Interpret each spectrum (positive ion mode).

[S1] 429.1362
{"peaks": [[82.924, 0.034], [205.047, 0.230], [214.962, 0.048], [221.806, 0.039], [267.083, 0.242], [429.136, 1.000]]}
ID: Fragment formulas: 267.083 C11H16NaO6+, 205.047 C9H10NaO4+. Composition C17H26NaO11+; not identified further. RT 22 s.

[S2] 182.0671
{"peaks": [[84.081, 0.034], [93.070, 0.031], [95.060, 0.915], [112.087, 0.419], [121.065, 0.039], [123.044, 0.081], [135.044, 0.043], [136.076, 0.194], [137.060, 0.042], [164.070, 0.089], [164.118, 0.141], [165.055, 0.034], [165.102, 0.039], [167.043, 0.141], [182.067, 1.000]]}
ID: C6H8N5O2+; most likely C6H7N5O2 as [M+H]+. No structure assigned. RT 29 s.

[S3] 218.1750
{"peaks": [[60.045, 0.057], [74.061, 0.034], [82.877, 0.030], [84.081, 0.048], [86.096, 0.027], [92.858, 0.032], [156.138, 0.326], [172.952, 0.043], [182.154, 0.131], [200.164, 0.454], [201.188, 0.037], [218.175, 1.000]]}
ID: Assigned ions: 200.164 C11H22NO2+, 182.154 C11H20NO+, 156.138 C9H18NO+. C11H24NO3+; most likely C11H23NO3 as [M+H]+. No structure assigned. RT 31 s.

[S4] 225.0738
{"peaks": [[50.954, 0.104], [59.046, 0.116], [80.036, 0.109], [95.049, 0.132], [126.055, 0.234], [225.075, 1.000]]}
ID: Unassigned. RT 38 s.

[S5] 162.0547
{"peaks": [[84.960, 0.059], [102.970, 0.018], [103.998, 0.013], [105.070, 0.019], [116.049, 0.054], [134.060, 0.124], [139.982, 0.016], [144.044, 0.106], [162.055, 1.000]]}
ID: Fragment formulas: 144.044 C9H6NO+, 134.060 C8H8NO+, 116.049 C8H6N+. C9H8NO2+; most likely C9H7NO2 as [M+H]+. No structure assigned. RT 96 s.

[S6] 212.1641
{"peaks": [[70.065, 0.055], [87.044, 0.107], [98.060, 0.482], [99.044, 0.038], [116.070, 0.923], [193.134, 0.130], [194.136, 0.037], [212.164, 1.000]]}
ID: Fragment formulas: 116.070 C5H10NO2+, 98.060 C5H8NO+, 87.044 C4H7O2+. Composition C12H22NO2+; not identified further. RT 123 s.

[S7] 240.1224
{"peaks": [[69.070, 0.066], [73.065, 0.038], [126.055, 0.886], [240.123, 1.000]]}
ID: Fragment formulas: 126.055 C6H8NO2+, 73.065 C4H9O+, 69.070 C5H9+. Composition C12H18NO4+; not identified further. RT 142 s.

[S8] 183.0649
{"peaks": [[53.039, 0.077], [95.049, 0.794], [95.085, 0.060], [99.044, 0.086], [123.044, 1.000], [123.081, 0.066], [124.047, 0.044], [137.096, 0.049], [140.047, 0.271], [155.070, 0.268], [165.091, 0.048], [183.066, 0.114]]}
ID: Fragments: 155.070 C8H11O3+, 123.044 C7H7O2+, 99.044 C5H7O2+, 95.049 C6H7O+. C9H11O4+; most likely C9H10O4 as [M+H]+. No structure assigned. RT 159 s.
Structure candidates for C9H10O4 [M+H]+, most likely first: 0.29 Syringaldehyde, COc1cc(C=O)cc(OC)c1O; 0.03 5-hydroxy-2,4-dimethoxybenzaldehyde, COc1cc(OC)c(C=O)cc1O; 0.03 4-hydroxy-2,5-dimethoxybenzaldehyde, COc1cc(C=O)c(OC)cc1O; 0.65 something else

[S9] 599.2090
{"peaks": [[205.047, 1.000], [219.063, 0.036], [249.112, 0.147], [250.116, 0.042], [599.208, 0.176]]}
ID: Assigned ions: 249.112 C14H17O4+, 205.047 C9H10NaO4+. C29H36NaO12+; most likely C29H36O12 as [M+Na]+. No structure assigned. RT 177 s.

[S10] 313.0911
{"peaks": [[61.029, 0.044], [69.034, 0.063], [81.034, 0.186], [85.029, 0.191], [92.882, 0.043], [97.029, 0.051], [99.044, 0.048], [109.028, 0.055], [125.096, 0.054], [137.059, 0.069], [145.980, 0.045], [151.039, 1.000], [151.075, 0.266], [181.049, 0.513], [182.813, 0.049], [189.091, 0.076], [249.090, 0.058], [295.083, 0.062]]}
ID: Peaks explained: 181.049 C9H9O4+, 151.039 C8H7O3+. Composition C14H17O8+; not identified further. RT 181 s.

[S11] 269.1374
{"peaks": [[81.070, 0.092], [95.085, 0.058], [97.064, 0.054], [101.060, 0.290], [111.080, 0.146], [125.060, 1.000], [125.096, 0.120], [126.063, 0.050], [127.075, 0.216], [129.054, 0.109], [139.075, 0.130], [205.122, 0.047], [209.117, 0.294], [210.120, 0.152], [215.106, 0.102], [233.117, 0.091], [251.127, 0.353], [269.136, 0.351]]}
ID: Assigned ions: 251.127 C14H19O4+, 209.117 C12H17O3+, 125.060 C7H9O2+. Composition C14H21O5+; not identified further. RT 191 s.

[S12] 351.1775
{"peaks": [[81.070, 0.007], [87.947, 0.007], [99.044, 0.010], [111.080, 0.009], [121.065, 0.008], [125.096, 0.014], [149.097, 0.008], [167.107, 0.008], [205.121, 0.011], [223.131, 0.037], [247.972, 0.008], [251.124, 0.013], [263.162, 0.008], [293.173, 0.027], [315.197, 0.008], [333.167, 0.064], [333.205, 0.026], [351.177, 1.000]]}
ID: Peaks explained: 333.167 C17H26NaO5+, 293.173 C15H26NaO4+, 125.096 C8H13O+, 99.044 C5H7O2+. C17H28NaO6+; most likely C17H28O6 as [M+Na]+. No structure assigned. RT 200 s.

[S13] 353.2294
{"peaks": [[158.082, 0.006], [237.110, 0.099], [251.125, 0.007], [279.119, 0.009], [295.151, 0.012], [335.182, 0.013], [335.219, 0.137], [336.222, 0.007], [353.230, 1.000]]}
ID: C18H34NaO5+; most likely C18H34O5 as [M+Na]+. No structure assigned. RT 202 s.

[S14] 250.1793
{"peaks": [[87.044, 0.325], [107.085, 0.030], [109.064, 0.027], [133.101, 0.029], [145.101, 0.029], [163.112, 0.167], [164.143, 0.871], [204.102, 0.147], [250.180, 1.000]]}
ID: Assigned ions: 164.143 C11H18N+, 163.112 C11H15O+, 87.044 C4H7O2+. Composition C15H24NO2+; not identified further. RT 204 s.

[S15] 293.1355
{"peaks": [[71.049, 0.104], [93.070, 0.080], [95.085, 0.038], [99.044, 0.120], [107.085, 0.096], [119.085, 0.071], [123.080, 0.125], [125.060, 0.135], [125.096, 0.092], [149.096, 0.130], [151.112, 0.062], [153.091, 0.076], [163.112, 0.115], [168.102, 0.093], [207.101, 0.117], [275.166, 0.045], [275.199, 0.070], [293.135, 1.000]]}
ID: Composition C14H22NaO5+; not identified further. Another ion of the same compound would help confirm this. RT 213 s.

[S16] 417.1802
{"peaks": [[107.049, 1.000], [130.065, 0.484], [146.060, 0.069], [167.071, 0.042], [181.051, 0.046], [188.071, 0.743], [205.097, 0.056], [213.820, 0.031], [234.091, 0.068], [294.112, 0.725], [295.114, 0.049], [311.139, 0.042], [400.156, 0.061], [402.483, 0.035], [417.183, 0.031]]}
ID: Fragment formulas: 294.112 C18H16NO3+, 188.071 C11H10NO2+, 107.049 C7H7O+. C25H25N2O4+; most likely C25H24N2O4 as [M+H]+. No structure assigned. RT 214 s.

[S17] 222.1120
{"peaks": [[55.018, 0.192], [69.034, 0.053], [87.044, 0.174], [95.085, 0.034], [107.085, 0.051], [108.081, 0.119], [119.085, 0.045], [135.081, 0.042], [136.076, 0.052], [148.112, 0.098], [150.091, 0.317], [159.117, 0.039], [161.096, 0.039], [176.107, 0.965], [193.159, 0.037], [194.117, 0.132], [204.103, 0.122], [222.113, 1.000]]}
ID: Main product ions: 176.107 C11H14NO+, 150.091 C9H12NO+, 55.018 C3H3O+. C12H16NO3+; most likely C12H15NO3 as [M+H]+. No structure assigned. RT 217 s.

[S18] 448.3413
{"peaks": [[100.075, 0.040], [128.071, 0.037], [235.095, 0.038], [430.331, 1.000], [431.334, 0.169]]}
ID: Assigned ions: 430.331 C27H44NO3+, 100.075 C5H10NO+. Composition C27H46NO4+; not identified further. Class: Steroids and steroid derivatives. RT 226 s.

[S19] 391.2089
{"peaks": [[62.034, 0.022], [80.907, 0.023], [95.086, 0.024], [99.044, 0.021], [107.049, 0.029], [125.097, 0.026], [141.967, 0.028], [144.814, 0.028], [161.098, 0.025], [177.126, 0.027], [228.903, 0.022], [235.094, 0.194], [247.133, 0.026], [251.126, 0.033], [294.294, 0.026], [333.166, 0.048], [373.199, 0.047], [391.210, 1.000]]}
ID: Fragment formulas: 373.199 C20H30NaO5+, 333.166 C17H26NaO5+, 235.094 C11H16NaO4+. Composition C20H32NaO6+; not identified further. RT 233 s.

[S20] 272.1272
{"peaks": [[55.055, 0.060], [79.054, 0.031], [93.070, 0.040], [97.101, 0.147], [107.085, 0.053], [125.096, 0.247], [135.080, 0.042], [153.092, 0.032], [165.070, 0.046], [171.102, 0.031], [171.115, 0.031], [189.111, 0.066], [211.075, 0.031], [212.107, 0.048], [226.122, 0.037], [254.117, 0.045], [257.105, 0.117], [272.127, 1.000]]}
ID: Assigned ions: 125.096 C8H13O+, 97.101 C7H13+, 55.055 C4H7+. Tentative composition C16H18NO3+. RT 252 s.

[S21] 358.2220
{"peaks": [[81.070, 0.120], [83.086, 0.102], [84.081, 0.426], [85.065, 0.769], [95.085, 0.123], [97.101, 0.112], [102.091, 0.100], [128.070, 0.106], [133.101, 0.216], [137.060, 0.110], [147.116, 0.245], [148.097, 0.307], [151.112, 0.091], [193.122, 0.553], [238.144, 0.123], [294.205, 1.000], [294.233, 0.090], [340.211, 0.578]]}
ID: Main product ions: 340.211 C18H30NO5+, 294.205 C17H28NO3+, 85.065 C5H9O+. C18H32NO6+; most likely C18H31NO6 as [M+H]+. No structure assigned. RT 270 s.

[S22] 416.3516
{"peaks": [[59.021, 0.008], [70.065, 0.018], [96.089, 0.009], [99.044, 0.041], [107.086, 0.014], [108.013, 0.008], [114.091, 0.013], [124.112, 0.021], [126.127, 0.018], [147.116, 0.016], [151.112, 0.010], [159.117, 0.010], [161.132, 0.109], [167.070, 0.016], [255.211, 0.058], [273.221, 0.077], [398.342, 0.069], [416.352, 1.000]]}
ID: Main product ions: 273.221 C19H29O+, 161.132 C12H17+. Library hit: Tomatidine; C27H45NO2; [M+H]+; CC1CCC2(NC1)OC1CC3C4CCC5CC(O)CCC5(C)C4CCC3(C)C1C2C. Class: Lipids and lipid-like molecules / Steroids and steroid derivatives. RT 284 s.

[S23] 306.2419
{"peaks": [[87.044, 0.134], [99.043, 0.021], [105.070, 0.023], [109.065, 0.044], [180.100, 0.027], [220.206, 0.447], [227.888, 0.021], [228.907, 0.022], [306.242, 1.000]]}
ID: Composition C19H32NO2+; not identified further. RT 286 s.

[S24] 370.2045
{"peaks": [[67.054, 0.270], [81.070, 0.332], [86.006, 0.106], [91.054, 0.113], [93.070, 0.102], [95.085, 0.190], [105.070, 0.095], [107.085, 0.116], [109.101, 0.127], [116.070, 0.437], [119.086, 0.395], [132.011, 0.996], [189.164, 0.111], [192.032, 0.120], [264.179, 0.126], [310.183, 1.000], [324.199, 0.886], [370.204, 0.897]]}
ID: Assigned ions: 324.199 C18H30NO2S+, 310.183 C17H28NO2S+, 132.011 C4H6NO2S+, 116.070 C5H10NO2+. C19H32NO4S+; most likely C19H31NO4S as [M+H]+. No structure assigned. Class: Carboxylic acids and derivatives. RT 293 s.

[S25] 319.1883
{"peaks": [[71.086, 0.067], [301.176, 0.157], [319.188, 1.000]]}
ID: Composition C17H28NaO4+; not identified further. Another ion of the same compound would help confirm this. RT 311 s.

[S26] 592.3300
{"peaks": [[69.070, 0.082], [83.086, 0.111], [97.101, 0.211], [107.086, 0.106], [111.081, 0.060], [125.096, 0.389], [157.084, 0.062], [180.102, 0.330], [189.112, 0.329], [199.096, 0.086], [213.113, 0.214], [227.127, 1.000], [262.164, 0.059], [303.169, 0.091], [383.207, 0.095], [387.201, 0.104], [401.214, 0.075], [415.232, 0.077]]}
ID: Fragments: 227.127 C12H19O4+, 213.113 C11H17O4+, 189.112 C9H17O4+, 180.102 C10H14NO2+, 125.096 C8H13O+, 97.101 C7H13+. Composition C28H50NO12+; not identified further. RT 312 s.

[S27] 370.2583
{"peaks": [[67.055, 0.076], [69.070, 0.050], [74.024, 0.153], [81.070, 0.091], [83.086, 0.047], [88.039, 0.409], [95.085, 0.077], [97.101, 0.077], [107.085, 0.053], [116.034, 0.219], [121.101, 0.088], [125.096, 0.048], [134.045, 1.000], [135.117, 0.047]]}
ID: Assigned ions: 134.045 C4H8NO4+, 121.101 C9H13+, 116.034 C4H6NO3+, 88.039 C3H6NO2+, 81.070 C6H9+, 74.024 C2H4NO2+. C20H36NO5+; most likely C20H35NO5 as [M+H]+. No structure assigned. Class: Carboxylic acids and derivatives. RT 318 s.

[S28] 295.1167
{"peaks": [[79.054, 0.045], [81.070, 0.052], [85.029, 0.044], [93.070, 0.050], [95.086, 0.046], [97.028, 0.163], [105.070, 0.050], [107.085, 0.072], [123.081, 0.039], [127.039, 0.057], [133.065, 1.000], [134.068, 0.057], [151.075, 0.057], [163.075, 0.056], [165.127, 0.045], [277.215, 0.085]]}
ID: Fragment formulas: 133.065 C9H9O+, 97.028 C5H5O2+. Composition C15H19O6+; not identified further. RT 334 s.

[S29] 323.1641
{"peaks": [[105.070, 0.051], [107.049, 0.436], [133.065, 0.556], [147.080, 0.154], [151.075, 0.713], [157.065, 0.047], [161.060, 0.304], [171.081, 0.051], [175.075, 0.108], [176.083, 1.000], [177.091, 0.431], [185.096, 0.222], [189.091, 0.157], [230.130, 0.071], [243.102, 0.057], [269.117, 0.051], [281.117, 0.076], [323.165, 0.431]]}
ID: Fragments: 151.075 C9H11O2+, 133.065 C9H9O+. The ion is best explained as C21H23O3+. RT 339 s.

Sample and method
Source: Homo sapiens
MS platform: Q Exactive
Treatment: baseline (normal sleep)
Method: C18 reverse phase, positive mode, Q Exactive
Material: stool
Time: visit 2
Extract: ethanol-water (9:1)
Project: ONR Primary - Stool
